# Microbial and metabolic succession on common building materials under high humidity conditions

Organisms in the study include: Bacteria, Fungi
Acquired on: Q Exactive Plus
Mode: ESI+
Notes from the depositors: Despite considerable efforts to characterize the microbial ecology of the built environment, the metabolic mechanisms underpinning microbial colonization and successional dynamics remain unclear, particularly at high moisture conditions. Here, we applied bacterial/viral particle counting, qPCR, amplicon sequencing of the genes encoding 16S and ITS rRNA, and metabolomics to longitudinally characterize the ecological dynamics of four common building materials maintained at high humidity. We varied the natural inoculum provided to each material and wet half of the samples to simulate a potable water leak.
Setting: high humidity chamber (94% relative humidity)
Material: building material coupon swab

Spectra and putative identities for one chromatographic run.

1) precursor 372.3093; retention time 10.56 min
above 15% of base peak:
81.070 [C6H9+]; 95.086 [C7H11+]; 109.101 [C8H13+]; 67.055; 245.226 [C18H29+]; 263.236 [C18H31O+]; 337.272; 121.101 [C9H13+]; 133.101 [C10H13+]; 161.132 [C12H17+]; 175.148 [C13H19+]; 147.116 [C11H15+]; 69.070; 123.117 [C9H15+]; 163.148 [C12H19+]; 93.070 [C7H9+]; 83.086 [C6H11+]; 107.086 [C8H11+]
Interpretation: MG 18:2, C21H38O4, [M+NH4]+ (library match). (monoacylglycerol)

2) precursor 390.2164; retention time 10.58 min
above 15% of base peak:
266.092 [C15H12N3O2+]; 334.154 [C20H20N3O2+]; 322.153 [C19H20N3O2+]; 321.145; 254.091; 149.023
below 15%:
69.070 [C5H9+]; 306.124 [C18H16N3O2+]; 335.155; 267.096; 323.158; 75.027; 278.092 [C16H12N3O2+]; 306.159; 319.130; 320.140; 307.126; 390.218 [precursor]
Interpretation: Likely formula C24H27N3O2 ([M+H]+, ion C24H28N3O2+). Likely class: Indoles and derivatives.
Candidates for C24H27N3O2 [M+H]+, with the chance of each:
  C=CC(C)(C)c1[nH]c2ccc(CC=C(C)C)cc2c1C=c1nc(O)c(=C)[nH]c1=O (0.08)
  C=CC(C)(C)c1[nH]c2c(CC=C(C)C)cccc2c1C=c1nc(O)c(=C)[nH]c1=O (0.06)
  C=CC(C)(C)c1[nH]c2cc(CC=C(C)C)ccc2c1C=c1nc(O)c(=C)nc1O (0.06)
  other (0.80)

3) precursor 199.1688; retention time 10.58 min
above 15% of base peak:
69.071 [C5H9+]; 74.097; 111.117 [C8H15+]; 100.076
below 15%:
55.055 [C4H7+]; 158.154; 83.086 [C6H11+]; 83.875; 132.994
Interpretation: Likely formula C12H22O2 ([M+H]+, ion C12H23O2+).

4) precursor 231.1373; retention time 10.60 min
above 15% of base peak:
175.075 [C11H11O2+]; 231.138 [precursor]; 69.070 [C5H9+]
below 15%:
161.059 [C10H9O2+]; 176.079; 163.076; 184.112; 111.044; 105.034; 90.023
Interpretation: Ion formula C15H19O2+; adduct and structure open.

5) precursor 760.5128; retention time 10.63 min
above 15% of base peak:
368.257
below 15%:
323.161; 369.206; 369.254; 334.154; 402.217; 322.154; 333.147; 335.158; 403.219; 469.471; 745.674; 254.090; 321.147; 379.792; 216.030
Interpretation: No annotation.

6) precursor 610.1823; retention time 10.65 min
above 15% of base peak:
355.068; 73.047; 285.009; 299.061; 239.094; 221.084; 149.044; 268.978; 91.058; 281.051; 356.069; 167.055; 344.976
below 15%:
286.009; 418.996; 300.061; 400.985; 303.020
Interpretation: No confident match or formula.

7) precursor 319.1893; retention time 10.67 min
above 15% of base peak:
245.117 [C15H17O3+]; 217.122 [C14H17O2+]; 231.137 [C15H19O2+]; 235.133 [C14H19O3+]; 175.075 [C11H11O2+]; 69.070 [C5H9+]; 273.185 [C18H25O2+]; 263.127 [C15H19O4+]; 71.086 [C5H11+]; 223.132 [C13H19O3+]; 227.106
below 15%:
285.242; 246.120; 95.086 [C7H11+]; 232.142; 137.060 [C8H9O2+]; 81.070 [C6H9+]; 175.039 [C10H7O3+]
Interpretation: Ion formula C19H27O4+; adduct and structure open.

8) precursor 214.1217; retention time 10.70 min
above 15% of base peak:
196.112 [C14H14N+]; 214.122 [precursor]
below 15%:
156.081 [C11H10N+]; 172.112 [C12H14N+]; 95.086 [C7H11+]; 69.071 [C5H9+]; 50.022
Interpretation: Likely formula C14H15NO ([M+H]+, ion C14H16NO+).
Candidates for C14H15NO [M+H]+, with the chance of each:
  [6-[(1E)-3-methylbuta-1,3-dienyl]-1H-indol-3-yl]methanol, C=C(C)C=Cc1ccc2c(CO)c[nH]c2c1 (0.10)
  other (0.90)

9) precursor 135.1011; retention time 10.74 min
above 15% of base peak:
73.065 [C4H9O+]; 89.060 [C4H9O2+]
below 15%:
59.050 [C3H7O+]; 117.091; 74.069; 107.049; 91.055
Interpretation: Ion formula C6H15O3+; adduct and structure open. Likely class: Organooxygen compounds.

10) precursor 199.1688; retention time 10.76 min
above 15% of base peak:
69.070 [C5H9+]; 74.097; 111.117 [C8H15+]
below 15%:
158.154; 100.076; 81.071 [C6H9+]; 123.081; 83.086 [C6H11+]; 55.055 [C4H7+]; 95.086 [C7H11+]; 76.080; 93.070
Interpretation: Likely formula C12H22O2 ([M+H]+, ion C12H23O2+).

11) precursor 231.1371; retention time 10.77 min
above 15% of base peak:
175.075 [C11H11O2+]; 231.137 [precursor]; 69.070 [C5H9+]
below 15%:
161.059 [C10H9O2+]; 176.078; 149.059; 147.080; 129.070; 50.048; 105.033; 163.075
Interpretation: Ion formula C15H19O2+; adduct and structure open.

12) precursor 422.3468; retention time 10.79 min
above 15% of base peak:
313.272 [C19H37O3+]; 95.086 [C7H11+]; 75.045 [C3H7O2+]; 57.034 [C3H5O+]; 81.070 [C6H9+]; 109.101 [C8H13+]
below 15%:
314.276; 387.312 [C22H43O5+]; 83.086 [C6H11+]; 57.071 [C4H9+]; 123.117 [C9H15+]; 71.086 [C5H11+]; 85.102 [C6H13+]; 131.070 [C6H11O3+]; 67.055 [C5H7+]; 69.070 [C5H9+]; 97.101 [C7H13+]; 239.236
Interpretation: Likely formula C22H44O6 ([M+NH4]+, ion C22H48NO6+). Likely class: Glycerolipids.
Candidates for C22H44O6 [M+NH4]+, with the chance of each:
  [3-(2,3-dihydroxypropoxy)-2-hydroxypropyl] hexadecanoate, CCCCCCCCCCCCCCCC(=O)OCC(O)COCC(O)CO (0.42)
  CC(C)CCCCCCCCCCCCC(=O)OCC(O)COCC(O)CO (0.05)
  CCCCCCCCCCCCCCCC(=O)OC(CO)COCC(O)CO (in silico) (0.05)
  [2-(2,3-dihydroxypropoxy)-3-hydroxypropyl] hexadecanoate, CCCCCCCCCCCCCCCC(=O)OCC(CO)OCC(O)CO (0.04)
  other (0.44)

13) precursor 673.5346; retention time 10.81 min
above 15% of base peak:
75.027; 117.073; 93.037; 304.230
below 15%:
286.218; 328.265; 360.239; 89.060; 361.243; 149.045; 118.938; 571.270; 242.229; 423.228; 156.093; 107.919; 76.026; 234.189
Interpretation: Not annotated.

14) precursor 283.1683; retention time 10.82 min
above 15% of base peak:
227.106 [C15H15O2+]
below 15%:
283.168 [precursor]; 228.110; 212.083; 69.071 [C5H9+]; 209.096; 213.088; 128.014
Interpretation: Ion formula C19H23O2+; adduct and structure open.

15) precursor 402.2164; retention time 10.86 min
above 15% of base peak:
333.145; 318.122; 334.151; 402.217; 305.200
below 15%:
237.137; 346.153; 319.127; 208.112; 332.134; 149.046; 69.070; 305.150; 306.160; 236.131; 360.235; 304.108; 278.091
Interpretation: Unknown.

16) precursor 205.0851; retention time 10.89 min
above 15% of base peak:
149.023 [C8H5O3+]
below 15%:
57.070 [C4H9+]; 87.044 [C4H7O2+]; 150.027; 127.016; 81.070; 158.887; 168.179; 70.007
Interpretation: Ion formula C12H13O3+; adduct and structure open.

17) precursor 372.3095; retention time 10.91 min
above 15% of base peak:
81.070 [C6H9+]; 95.086 [C7H11+]; 67.055; 245.226 [C18H29+]; 109.101 [C8H13+]; 263.236 [C18H31O+]; 123.117 [C9H15+]; 121.101 [C9H13+]; 161.132 [C12H17+]; 149.132 [C11H17+]; 337.272 [C21H37O3+]; 83.086 [C6H11+]; 133.101 [C10H13+]; 107.086 [C8H11+]; 97.102 [C7H13+]; 163.148 [C12H19+]; 69.070; 79.055 [C6H7+]
Interpretation: C21H38O4, seen as [M+NH4]+: MG 18:2. Compound class: monoacylglycerol.

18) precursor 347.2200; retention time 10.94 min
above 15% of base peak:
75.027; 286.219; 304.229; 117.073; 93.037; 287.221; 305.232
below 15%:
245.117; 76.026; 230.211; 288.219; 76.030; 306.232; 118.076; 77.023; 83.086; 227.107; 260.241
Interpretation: Not annotated.

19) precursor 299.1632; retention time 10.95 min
above 15% of base peak:
243.101 [C15H15O3+]; 225.090 [C15H13O2+]; 215.106 [C14H15O2+]; 244.107; 173.059 [C11H9O2+]; 197.096 [C14H13O+]
below 15%:
189.054 [C11H9O3+]; 201.054 [C12H9O3+]; 299.163 [precursor]; 199.075 [C13H11O2+]; 188.046; 69.071 [C5H9+]; 81.070 [C6H9+]; 175.039 [C10H7O3+]; 161.060 [C10H9O2+]; 71.050 [C4H7O+]; 201.091 [C13H13O2+]; 216.111
Interpretation: Ion formula C19H23O3+; adduct and structure open.
Candidates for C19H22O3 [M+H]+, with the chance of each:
  Auroglaucin, CC=CC=CC=Cc1c(O)cc(CC=C(C)C)c(O)c1C=O (0.33)
  CCCC=C1OC1=Cc1ccc(CC=C(C)C)c(O)c1C=O (0.04)
  other (0.63)

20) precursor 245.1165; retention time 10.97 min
above 15% of base peak:
245.116 [precursor]; 227.106 [C15H15O2+]; 175.075 [C11H11O2+]
below 15%:
189.054 [C11H9O3+]; 199.112 [C14H15O+]; 187.076 [C12H11O2+]; 161.060 [C10H9O2+]; 212.083 [C14H12O2+•]; 175.039 [C10H7O3+]; 167.034; 135.044 [C8H7O2+]; 203.070 [C12H11O3+]; 173.059 [C11H9O2+]; 163.149; 217.122 [C14H17O2+]; 201.091 [C13H13O2+]; 159.080 [C11H11O+]; 102.871
Interpretation: Ion formula C15H17O3+; adduct and structure open.

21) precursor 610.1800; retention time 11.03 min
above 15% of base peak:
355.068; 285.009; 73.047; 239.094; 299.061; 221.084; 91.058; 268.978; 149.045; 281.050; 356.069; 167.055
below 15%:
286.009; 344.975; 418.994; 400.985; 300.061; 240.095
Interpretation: Unknown.

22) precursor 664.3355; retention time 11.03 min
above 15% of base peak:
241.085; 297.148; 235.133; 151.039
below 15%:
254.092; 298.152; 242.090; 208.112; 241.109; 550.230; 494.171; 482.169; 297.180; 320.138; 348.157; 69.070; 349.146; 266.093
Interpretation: Not annotated.

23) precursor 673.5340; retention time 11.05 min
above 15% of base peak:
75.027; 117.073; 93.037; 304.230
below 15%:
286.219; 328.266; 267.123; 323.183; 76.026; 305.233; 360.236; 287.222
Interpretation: Unknown.

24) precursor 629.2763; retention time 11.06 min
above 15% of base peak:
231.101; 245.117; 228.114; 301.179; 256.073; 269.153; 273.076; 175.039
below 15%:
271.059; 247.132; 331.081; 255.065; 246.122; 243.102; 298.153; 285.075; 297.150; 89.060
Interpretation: No confident match or formula.

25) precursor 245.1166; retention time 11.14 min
above 15% of base peak:
245.116 [precursor]; 161.059 [C10H9O2+]; 189.054 [C11H9O3+]; 175.038 [C10H7O3+]; 175.075 [C11H11O2+]; 227.106 [C15H15O2+]; 177.055 [C10H9O3+]; 203.070 [C12H11O3+]
below 15%:
69.070 [C5H9+]; 133.065 [C9H9O+]; 212.084 [C14H12O2+•]; 173.060 [C11H9O2+]; 163.076 [C10H11O2+]; 191.070 [C11H11O3+]; 189.092 [C12H13O2+]; 149.060 [C9H9O2+]; 190.061; 157.065 [C11H9O+]
Interpretation: Ion formula C15H17O3+; adduct and structure open. May be an in-source fragment.

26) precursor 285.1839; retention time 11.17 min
above 15% of base peak:
229.122 [C15H17O2+]; 161.059 [C10H9O2+]; 187.075 [C12H11O2+]
below 15%:
230.126; 69.071 [C5H9+]; 285.184 [precursor]; 216.115; 217.122 [C14H17O2+]; 173.060 [C11H9O2+]; 162.064; 175.075; 75.027; 215.106; 211.111; 191.106; 99.912
Interpretation: Likely formula C19H24O2 ([M+H]+, ion C19H25O2+).
Candidates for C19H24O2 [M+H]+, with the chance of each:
  3-[4-hydroxy-3,5-bis(3-methylbut-2-enyl)phenyl]prop-2-enal, CC(C)=CCc1cc(C=CC=O)cc(CC=C(C)C)c1O (0.13)
  other (0.87)

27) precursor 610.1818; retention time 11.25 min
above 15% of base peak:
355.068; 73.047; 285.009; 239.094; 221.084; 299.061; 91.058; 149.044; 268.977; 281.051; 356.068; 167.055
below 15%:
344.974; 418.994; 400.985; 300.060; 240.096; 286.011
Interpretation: No confident match or formula.

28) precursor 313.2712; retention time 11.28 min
above 15% of base peak:
313.272 [precursor]; 95.086 [C7H11+]; 57.071 [C4H9+]; 81.070 [C6H9+]; 71.086 [C5H11+]; 109.101 [C8H13+]; 83.086 [C6H11+]; 67.055 [C5H7+]; 85.102 [C6H13+]; 97.102 [C7H13+]; 257.248 [C16H33O2+]; 69.070 [C5H9+]; 57.034 [C3H5O+]
below 15%:
89.060; 91.055 [C7H7+]; 123.117 [C9H15+]; 55.055 [C4H7+]; 137.132 [C10H17+]
Interpretation: Ion formula C19H37O3+; adduct and structure open. Likely class: Glycerolipids.

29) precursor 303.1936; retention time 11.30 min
above 15% of base peak:
247.132 [C15H19O3+]
below 15%:
229.122 [C15H17O2+]; 248.136; 161.059 [C10H9O2+]; 145.064; 303.194 [precursor]; 173.059 [C11H9O2+]; 286.218; 219.101; 201.127; 217.123 [C14H17O2+]; 177.054 [C10H9O3+]; 69.070 [C5H9+]; 230.125
Interpretation: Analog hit: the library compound | CCCC=CC=Cc1c(O)cc(C=CC(C)C)c(O)c1C=O | [M+H]+ | delta +2.0157 | +H2. (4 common, 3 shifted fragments) Ion C19H27O3+, neutral C19H26O3. Reads as two more hydrogens (a reduced form). The formula is firmer than the structure.
